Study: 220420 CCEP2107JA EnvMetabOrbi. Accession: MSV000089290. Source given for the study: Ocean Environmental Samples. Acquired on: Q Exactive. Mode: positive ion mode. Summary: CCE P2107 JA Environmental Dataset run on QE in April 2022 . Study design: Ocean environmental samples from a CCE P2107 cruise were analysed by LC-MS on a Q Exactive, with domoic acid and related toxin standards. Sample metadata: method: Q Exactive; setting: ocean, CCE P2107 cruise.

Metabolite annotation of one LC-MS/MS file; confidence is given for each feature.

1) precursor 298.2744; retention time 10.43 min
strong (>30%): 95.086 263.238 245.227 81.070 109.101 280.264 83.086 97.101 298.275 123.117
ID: Ion formula C18H36NO2+; adduct and structure open.
Fragment ions: 298.275 = C18H36NO2+ precursor; 280.264 = C18H34NO+ (H2O lost); 263.238 = C18H31O+ (H2O + NH3 lost); 245.227 = C18H29+ (2 H2O + NH3 lost); 123.117 = C9H15+; 109.101 = C8H13+; 97.101 = C7H13+; 95.086 = C7H11+; 83.086 = C6H11+; 81.070 = C6H9+

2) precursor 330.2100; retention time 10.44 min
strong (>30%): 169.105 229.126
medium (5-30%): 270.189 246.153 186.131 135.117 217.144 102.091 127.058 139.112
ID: C17H32NO3S+; most likely C17H31NO3S as [M+H]+. No structure assigned. Class: Carboxylic acids and derivatives.
Fragment ions: 270.189 = C15H28NOS+ (C2H4O2 lost); 246.153 = C12H24NO2S+ (C5H8O lost); 229.126 = C12H21O2S+; 186.131 = C10H20NS+; 169.105 = C10H17S+; 139.112 = C9H15O+; 135.117 = C10H15+; 127.058 = C7H11S+; 102.091 = C5H12NO+

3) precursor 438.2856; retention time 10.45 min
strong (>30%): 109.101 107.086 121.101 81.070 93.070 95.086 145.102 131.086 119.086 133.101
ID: C24H40NO6+; most likely C24H36O6 as [M+NH4]+. No structure assigned.
Fragment ions: 145.102 = C11H13+; 133.101 = C10H13+; 131.086 = C10H11+; 121.101 = C9H13+; 119.086 = C9H11+; 109.101 = C8H13+; 107.086 = C8H11+; 95.086 = C7H11+; 93.070 = C7H9+; 81.070 = C6H9+

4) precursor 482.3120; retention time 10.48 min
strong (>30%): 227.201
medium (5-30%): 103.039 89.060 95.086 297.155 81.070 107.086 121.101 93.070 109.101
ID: Tentative composition C26H44NO7+.
Fragment ions: 227.201 = C14H27O2+; 121.101 = C9H13+; 109.101 = C8H13+; 107.086 = C8H11+; 103.039 = C4H7O3+; 95.086 = C7H11+; 93.070 = C7H9+; 81.070 = C6H9+

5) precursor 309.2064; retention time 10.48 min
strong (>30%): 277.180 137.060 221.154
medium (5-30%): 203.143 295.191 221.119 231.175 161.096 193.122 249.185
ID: Ion formula C18H29O4+; adduct and structure open.
Fragment ions: 295.191 = C17H27O4+ (CH2 lost); 277.180 = C17H25O3+ (CH4O lost); 249.185 = C16H25O2+ (C2H4O2 lost); 231.175 = C16H23O+ (C2H6O3 lost); 221.154 = C14H21O2+ (C4H8O2 lost); 203.143 = C14H19O+; 193.122 = C12H17O2+; 161.096 = C11H13O+; 137.060 = C8H9O2+

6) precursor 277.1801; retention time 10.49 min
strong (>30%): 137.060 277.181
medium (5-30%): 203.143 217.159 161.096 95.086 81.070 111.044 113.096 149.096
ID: Ion formula C17H25O3+; adduct and structure open.
Fragment ions: 277.181 = C17H25O3+ precursor; 217.159 = C15H21O+ (C2H4O2 lost); 203.143 = C14H19O+ (C3H6O2 lost); 161.096 = C11H13O+; 149.096 = C10H13O+; 137.060 = C8H9O2+; 113.096 = C7H13O+; 111.044 = C6H7O2+; 95.086 = C7H11+; 81.070 = C6H9+

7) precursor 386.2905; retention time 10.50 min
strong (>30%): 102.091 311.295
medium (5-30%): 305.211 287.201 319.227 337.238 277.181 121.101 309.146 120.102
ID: Ion formula C21H40NO5+; adduct and structure open.
Fragment ions: 337.238 = C20H33O4+ (CH7NO lost); 319.227 = C20H31O3+ (CH9NO2 lost); 311.295 = C20H39O2+ (CHNO3 lost); 305.211 = C19H29O3+ (C2H11NO2 lost); 287.201 = C19H27O2+ (C2H13NO3 lost); 121.101 = C9H13+

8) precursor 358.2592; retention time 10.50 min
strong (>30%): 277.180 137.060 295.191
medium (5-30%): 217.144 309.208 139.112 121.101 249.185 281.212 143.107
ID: C19H36NO5+; most likely C19H32O5 as [M+NH4]+. No structure assigned.
Fragment ions: 295.191 = C17H27O4+ (C2H9NO lost); 281.212 = C17H29O3+ (C2H7NO2 lost); 277.180 = C17H25O3+ (C2H11NO2 lost); 249.185 = C16H25O2+; 217.144 = C11H21O4+; 143.107 = C8H15O2+; 139.112 = C9H15O+; 137.060 = C8H9O2+; 121.101 = C9H13+
Candidates for C19H32O5 [M+NH4]+, with the chance of each: COC(=O)CCCCCCCCCCC1(OC)OC(=O)C(C)=C1C, p=38%; none of these, p=62%

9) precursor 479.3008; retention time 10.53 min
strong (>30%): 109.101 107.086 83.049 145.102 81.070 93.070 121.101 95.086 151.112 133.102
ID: Ion formula C27H43O7+; adduct and structure open.
Fragment ions: 151.112 = C10H15O+; 145.102 = C11H13+; 133.102 = C10H13+; 121.101 = C9H13+; 109.101 = C8H13+; 107.086 = C8H11+; 95.086 = C7H11+; 93.070 = C7H9+; 83.049 = C5H7O+; 81.070 = C6H9+

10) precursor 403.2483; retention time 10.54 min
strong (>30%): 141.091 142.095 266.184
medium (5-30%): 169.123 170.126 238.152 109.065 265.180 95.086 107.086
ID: Ion formula C24H35O5+; adduct and structure open.
Fragment ions: 265.180 = C16H25O3+; 169.123 = C10H17O2+; 141.091 = C8H13O2+; 109.065 = C7H9O+; 107.086 = C8H11+; 95.086 = C7H11+
Candidates for C24H34O5 [M+H]+, with the chance of each: Clascoterone, CCC(=O)OC1(C(=O)CO)CCC2C3CCC4=CC(=O)CCC4(C)C3CCC21C, p=6%; Telocinobufagin, CC12CCC(O)CC1(O)CCC1C2CCC2(C)C(c3ccc(=O)oc3)CCC12O, p=4%; none of these, p=90%

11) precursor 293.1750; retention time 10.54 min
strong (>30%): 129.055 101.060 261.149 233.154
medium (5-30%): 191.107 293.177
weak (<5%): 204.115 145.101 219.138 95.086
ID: C17H25O4+; most likely C17H24O4 as [M+H]+. No structure assigned.
Fragment ions: 293.177 = C17H25O4+ precursor; 261.149 = C16H21O3+ (CH4O lost); 233.154 = C15H21O2+ (C2H4O2 lost); 191.107 = C12H15O2+; 129.055 = C6H9O3+; 101.060 = C5H9O2+
Candidates for C17H24O4 [M+H]+, with the chance of each: COC(=O)CCCC(=O)c1cc(C(C)C)c(OC)cc1C, p=11%; methyl 5-(4-ethoxy-2,3,6-trimethylphenyl)-5-oxopentanoate, CCOc1cc(C)c(C(=O)CCCC(=O)OC)c(C)c1C, p=6%; none of these, p=83%

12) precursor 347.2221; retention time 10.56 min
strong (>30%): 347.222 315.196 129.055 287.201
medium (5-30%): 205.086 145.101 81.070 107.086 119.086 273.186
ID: C21H31O4+; most likely C21H30O4 as [M+H]+. No structure assigned.
Fragment ions: 347.222 = C21H31O4+ precursor; 315.196 = C20H27O3+ (CH4O lost); 287.201 = C19H27O2+ (C2H4O2 lost); 273.186 = C18H25O2+ (C3H6O2 lost); 205.086 = C12H13O3+; 145.101 = C11H13+; 129.055 = C6H9O3+; 119.086 = C9H11+; 107.086 = C8H11+; 81.070 = C6H9+

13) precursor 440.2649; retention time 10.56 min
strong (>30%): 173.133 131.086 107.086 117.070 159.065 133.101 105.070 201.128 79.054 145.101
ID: C23H38NO7+; most likely C23H34O7 as [M+NH4]+. No structure assigned.
Fragment ions: 201.128 = C14H17O+; 173.133 = C13H17+; 159.065 = C7H11O4+; 145.101 = C11H13+; 133.101 = C10H13+; 131.086 = C10H11+; 117.070 = C9H9+; 107.086 = C8H11+; 105.070 = C8H9+; 79.054 = C6H7+

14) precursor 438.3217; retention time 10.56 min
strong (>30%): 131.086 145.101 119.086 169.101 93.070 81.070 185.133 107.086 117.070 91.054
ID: Ion formula C25H44NO5+; adduct and structure open.
Fragment ions: 185.133 = C14H17+; 169.101 = C13H13+; 145.101 = C11H13+; 131.086 = C10H11+; 119.086 = C9H11+; 117.070 = C9H9+; 107.086 = C8H11+; 93.070 = C7H9+; 91.054 = C7H7+; 81.070 = C6H9+

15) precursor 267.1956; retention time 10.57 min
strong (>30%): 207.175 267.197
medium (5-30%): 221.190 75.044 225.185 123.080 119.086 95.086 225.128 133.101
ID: Ion formula C16H27O3+; adduct and structure open.
Fragment ions: 267.197 = C16H27O3+ precursor; 225.185 = C14H25O2+ (C2H2O lost); 221.190 = C15H25O+ (CH2O2 lost); 207.175 = C14H23O+ (C2H4O2 lost); 133.101 = C10H13+; 123.080 = C8H11O+; 119.086 = C9H11+; 95.086 = C7H11+; 75.044 = C3H7O2+

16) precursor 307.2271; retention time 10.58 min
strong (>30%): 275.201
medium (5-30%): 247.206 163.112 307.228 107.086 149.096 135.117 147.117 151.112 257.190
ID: C19H31O3+; most likely C19H30O3 as [M+H]+. No structure assigned.
Fragment ions: 307.228 = C19H31O3+ precursor; 275.201 = C18H27O2+ (CH4O lost); 257.190 = C18H25O+ (CH6O2 lost); 247.206 = C17H27O+ (C2H4O2 lost); 163.112 = C11H15O+; 151.112 = C10H15O+; 149.096 = C10H13O+; 147.117 = C11H15+; 135.117 = C10H15+; 107.086 = C8H11+

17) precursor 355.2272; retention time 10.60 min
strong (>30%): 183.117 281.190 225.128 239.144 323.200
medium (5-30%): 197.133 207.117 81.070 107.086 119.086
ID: Ion formula C23H31O3+; adduct and structure open.
Fragment ions: 323.200 = C22H27O2+ (CH4O lost); 281.190 = C20H25O+ (C3H6O2 lost); 239.144 = C17H19O+; 225.128 = C16H17O+; 207.117 = C16H15+; 197.133 = C15H17+; 183.117 = C14H15+; 119.086 = C9H11+; 107.086 = C8H11+; 81.070 = C6H9+

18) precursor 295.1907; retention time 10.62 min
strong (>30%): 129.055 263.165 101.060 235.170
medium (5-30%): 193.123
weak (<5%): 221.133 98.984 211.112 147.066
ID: C17H27O4+; most likely C17H26O4 as [M+H]+. No structure assigned.
Fragment ions: 263.165 = C16H23O3+ (CH4O lost); 235.170 = C15H23O2+ (C2H4O2 lost); 193.123 = C12H17O2+; 129.055 = C6H9O3+; 101.060 = C5H9O2+

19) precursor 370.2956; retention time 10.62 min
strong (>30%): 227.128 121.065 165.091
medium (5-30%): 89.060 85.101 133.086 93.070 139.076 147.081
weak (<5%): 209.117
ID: C21H40NO4+; most likely C21H36O4 as [M+NH4]+. No structure assigned. Class: Phenol ethers.
Fragment ions: 227.128 = C12H19O4+; 165.091 = C10H13O2+; 147.081 = C10H11O+; 139.076 = C8H11O2+; 121.065 = C8H9O+; 93.070 = C7H9+; 85.101 = C6H13+
Candidates for C21H36O4 [M+NH4]+, with the chance of each: CCCCCCC(C)(C)c1ccc(OCCOCCOCCO)cc1, p=29%; none of these, p=71%

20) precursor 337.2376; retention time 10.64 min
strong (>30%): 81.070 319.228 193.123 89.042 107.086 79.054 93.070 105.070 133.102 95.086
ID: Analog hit: FA 18:2;O3 | [M+H-2H2O]+ | delta +44.0262 | +C2H4O. That gives C20H33O4+. The scaffold is a hypothesis.
Fragment ions: 319.228 = C20H31O3+ (H2O lost); 193.123 = C12H17O2+; 133.102 = C10H13+; 107.086 = C8H11+; 105.070 = C8H9+; 95.086 = C7H11+; 93.070 = C7H9+; 81.070 = C6H9+; 79.054 = C6H7+

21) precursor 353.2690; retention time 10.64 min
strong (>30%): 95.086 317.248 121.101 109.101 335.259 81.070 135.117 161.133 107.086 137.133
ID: C21H37O4+; most likely C21H36O4 as [M+H]+. No structure assigned.
Fragment ions: 335.259 = C21H35O3+ (H2O lost); 317.248 = C21H33O2+ (2 H2O lost); 161.133 = C12H17+; 137.133 = C10H17+; 135.117 = C10H15+; 121.101 = C9H13+; 109.101 = C8H13+; 107.086 = C8H11+; 95.086 = C7H11+; 81.070 = C6H9+

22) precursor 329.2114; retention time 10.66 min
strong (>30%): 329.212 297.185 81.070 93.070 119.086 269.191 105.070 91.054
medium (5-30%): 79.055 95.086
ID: Ion formula C21H29O3+; adduct and structure open.
Fragment ions: 329.212 = C21H29O3+ precursor; 297.185 = C20H25O2+ (CH4O lost); 269.191 = C19H25O+ (C2H4O2 lost); 119.086 = C9H11+; 105.070 = C8H9+; 95.086 = C7H11+; 93.070 = C7H9+; 91.054 = C7H7+; 81.070 = C6H9+; 79.055 = C6H7+

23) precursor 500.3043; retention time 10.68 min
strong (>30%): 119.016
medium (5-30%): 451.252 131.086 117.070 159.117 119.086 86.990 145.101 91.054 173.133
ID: C26H46NO6S+; most likely C26H42O6S as [M+NH4]+. No structure assigned.
Fragment ions: 451.252 = C25H39O5S+ (CH7NO lost); 173.133 = C13H17+; 159.117 = C12H15+; 145.101 = C11H13+; 131.086 = C10H11+; 119.086 = C9H11+; 119.016 = C4H7O2S+; 117.070 = C9H9+; 91.054 = C7H7+; 86.990 = C3H3OS+

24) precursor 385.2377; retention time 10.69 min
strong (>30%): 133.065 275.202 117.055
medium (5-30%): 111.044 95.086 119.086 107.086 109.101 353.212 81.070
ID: Ion formula C24H33O4+; adduct and structure open.
Fragment ions: 353.212 = C23H29O3+ (CH4O lost); 275.202 = C18H27O2+; 133.065 = C9H9O+; 119.086 = C9H11+; 117.055 = C5H9O3+; 111.044 = C6H7O2+; 109.101 = C8H13+; 107.086 = C8H11+; 95.086 = C7H11+; 81.070 = C6H9+

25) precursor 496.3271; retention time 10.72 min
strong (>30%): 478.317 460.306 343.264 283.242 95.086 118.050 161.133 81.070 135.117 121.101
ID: Ion formula C27H46NO7+; adduct and structure open.
Fragment ions: 478.317 = C27H44NO6+ (H2O lost); 460.306 = C27H42NO5+ (2 H2O lost); 343.264 = C23H35O2+; 283.242 = C21H31+; 161.133 = C12H17+; 135.117 = C10H15+; 121.101 = C9H13+; 118.050 = C4H8NO3+; 95.086 = C7H11+; 81.070 = C6H9+

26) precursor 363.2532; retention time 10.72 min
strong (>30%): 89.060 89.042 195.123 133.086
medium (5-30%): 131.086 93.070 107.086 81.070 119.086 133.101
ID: C22H35O4+; most likely C22H34O4 as [M+H]+. No structure assigned.
Fragment ions: 133.101 = C10H13+; 131.086 = C10H11+; 119.086 = C9H11+; 107.086 = C8H11+; 93.070 = C7H9+; 81.070 = C6H9+

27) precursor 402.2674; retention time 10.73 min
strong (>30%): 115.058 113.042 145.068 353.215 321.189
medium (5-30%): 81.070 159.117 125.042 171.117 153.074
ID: C21H40NO4S+; most likely C21H36O4S as [M+NH4]+. No structure assigned.
Fragment ions: 353.215 = C20H33O3S+ (CH7NO lost); 321.189 = C19H29O2S+ (C2H11NO2 lost); 171.117 = C13H15+; 159.117 = C12H15+; 153.074 = C9H13S+; 145.068 = C7H13OS+; 125.042 = C7H9S+; 115.058 = C6H11S+; 113.042 = C6H9S+; 81.070 = C6H9+

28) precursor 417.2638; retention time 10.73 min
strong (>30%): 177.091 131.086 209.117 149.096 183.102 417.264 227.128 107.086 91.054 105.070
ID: Ion formula C25H37O5+; adduct and structure open.
Fragment ions: 417.264 = C25H37O5+ precursor; 227.128 = C12H19O4+; 209.117 = C12H17O3+; 183.102 = C10H15O3+; 177.091 = C11H13O2+; 149.096 = C10H13O+; 131.086 = C10H11+; 107.086 = C8H11+; 105.070 = C8H9+; 91.054 = C7H7+

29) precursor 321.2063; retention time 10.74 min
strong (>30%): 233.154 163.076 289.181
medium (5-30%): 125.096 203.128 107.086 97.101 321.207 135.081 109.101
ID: C19H29O4+; most likely C19H28O4 as [M+H]+. No structure assigned.
Fragment ions: 321.207 = C19H29O4+ precursor; 289.181 = C18H25O3+ (CH4O lost); 233.154 = C15H21O2+ (C4H8O2 lost); 203.128 = C10H19O4+; 163.076 = C10H11O2+; 135.081 = C9H11O+; 125.096 = C8H13O+; 109.101 = C8H13+; 107.086 = C8H11+; 97.101 = C7H13+

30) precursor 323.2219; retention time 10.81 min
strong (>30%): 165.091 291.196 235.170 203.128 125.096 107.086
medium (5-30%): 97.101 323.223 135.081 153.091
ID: Ion formula C19H31O4+; adduct and structure open.
Fragment ions: 323.223 = C19H31O4+ precursor; 291.196 = C18H27O3+ (CH4O lost); 235.170 = C15H23O2+ (C4H8O2 lost); 203.128 = C10H19O4+; 165.091 = C10H13O2+; 153.091 = C9H13O2+; 135.081 = C9H11O+; 125.096 = C8H13O+; 107.086 = C8H11+; 97.101 = C7H13+

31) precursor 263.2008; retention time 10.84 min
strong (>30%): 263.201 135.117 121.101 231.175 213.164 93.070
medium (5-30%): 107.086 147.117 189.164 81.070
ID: Ion formula C17H27O2+; adduct and structure open.
Fragment ions: 263.201 = C17H27O2+ precursor; 231.175 = C16H23O+ (CH4O lost); 213.164 = C16H21+ (CH6O2 lost); 189.164 = C14H21+ (C3H6O2 lost); 147.117 = C11H15+; 135.117 = C10H15+; 121.101 = C9H13+; 107.086 = C8H11+; 93.070 = C7H9+; 81.070 = C6H9+

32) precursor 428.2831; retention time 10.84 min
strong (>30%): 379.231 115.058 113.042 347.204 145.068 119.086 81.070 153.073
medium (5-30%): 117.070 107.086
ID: C23H42NO4S+; most likely C23H38O4S as [M+NH4]+. No structure assigned.
Fragment ions: 379.231 = C22H35O3S+ (CH7NO lost); 347.204 = C21H31O2S+ (C2H11NO2 lost); 153.073 = C9H13S+; 145.068 = C7H13OS+; 119.086 = C9H11+; 117.070 = C9H9+; 115.058 = C6H11S+; 113.042 = C6H9S+; 107.086 = C8H11+; 81.070 = C6H9+

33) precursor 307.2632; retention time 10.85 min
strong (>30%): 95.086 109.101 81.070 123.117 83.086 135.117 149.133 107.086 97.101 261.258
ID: Ion formula C20H35O2+; adduct and structure open.
Fragment ions: 261.258 = C19H33+ (CH2O2 lost); 149.133 = C11H17+; 135.117 = C10H15+; 123.117 = C9H15+; 109.101 = C8H13+; 107.086 = C8H11+; 97.101 = C7H13+; 95.086 = C7H11+; 83.086 = C6H11+; 81.070 = C6H9+

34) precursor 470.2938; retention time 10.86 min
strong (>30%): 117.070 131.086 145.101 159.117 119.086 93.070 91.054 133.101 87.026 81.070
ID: Tentative composition C25H44NO5S+.
Fragment ions: 159.117 = C12H15+; 145.101 = C11H13+; 133.101 = C10H13+; 131.086 = C10H11+; 119.086 = C9H11+; 117.070 = C9H9+; 93.070 = C7H9+; 91.054 = C7H7+; 87.026 = C4H7S+; 81.070 = C6H9+

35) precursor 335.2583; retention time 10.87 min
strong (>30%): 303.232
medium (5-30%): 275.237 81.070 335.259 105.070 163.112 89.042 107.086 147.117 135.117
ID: C21H35O3+; most likely C21H34O3 as [M+H]+. No structure assigned.
Fragment ions: 335.259 = C21H35O3+ precursor; 303.232 = C20H31O2+ (CH4O lost); 275.237 = C19H31O+ (C2H4O2 lost); 163.112 = C11H15O+; 147.117 = C11H15+; 135.117 = C10H15+; 107.086 = C8H11+; 105.070 = C8H9+; 81.070 = C6H9+

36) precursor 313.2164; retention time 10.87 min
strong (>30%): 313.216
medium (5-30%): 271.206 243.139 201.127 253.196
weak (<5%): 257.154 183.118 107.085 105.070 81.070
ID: Ion formula C21H29O2+; adduct and structure open.
Fragment ions: 313.216 = C21H29O2+ precursor; 271.206 = C19H27O+ (C2H2O lost); 257.154 = C17H21O2+ (C4H8 lost); 253.196 = C19H25+ (C2H4O2 lost); 243.139 = C16H19O2+ (C5H10 lost); 201.127 = C14H17O+; 183.118 = C14H15+; 107.085 = C8H11+; 105.070 = C8H9+; 81.070 = C6H9+

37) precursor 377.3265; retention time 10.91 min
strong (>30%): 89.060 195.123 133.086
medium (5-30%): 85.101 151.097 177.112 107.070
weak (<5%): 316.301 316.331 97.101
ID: C21H45O5+; most likely C21H44O5 as [M+H]+. No structure assigned.
Fragment ions: 195.123 = C8H19O5+; 151.097 = C6H15O4+; 107.070 = C4H11O3+; 85.101 = C6H13+
Candidates for C21H44O5 [M+H]+, with the chance of each: 2-[2-[2-(2-tridecoxyethoxy)ethoxy]ethoxy]ethanol, CCCCCCCCCCCCCOCCOCCOCCOCCO, p=43%; 2-[2-[2-[2-(11-methyldodecoxy)ethoxy]ethoxy]ethoxy]ethanol, CC(C)CCCCCCCCCCOCCOCCOCCOCCO, p=5%; none of these, p=52%

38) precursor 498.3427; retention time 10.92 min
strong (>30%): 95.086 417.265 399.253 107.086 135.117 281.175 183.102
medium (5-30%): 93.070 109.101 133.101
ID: C27H48NO7+; most likely C27H44O7 as [M+NH4]+. No structure assigned.
Fragment ions: 399.253 = C25H35O4+ (C2H13NO3 lost); 281.175 = C16H25O4+; 183.102 = C10H15O3+; 135.117 = C10H15+; 133.101 = C10H13+; 109.101 = C8H13+; 107.086 = C8H11+; 95.086 = C7H11+; 93.070 = C7H9+
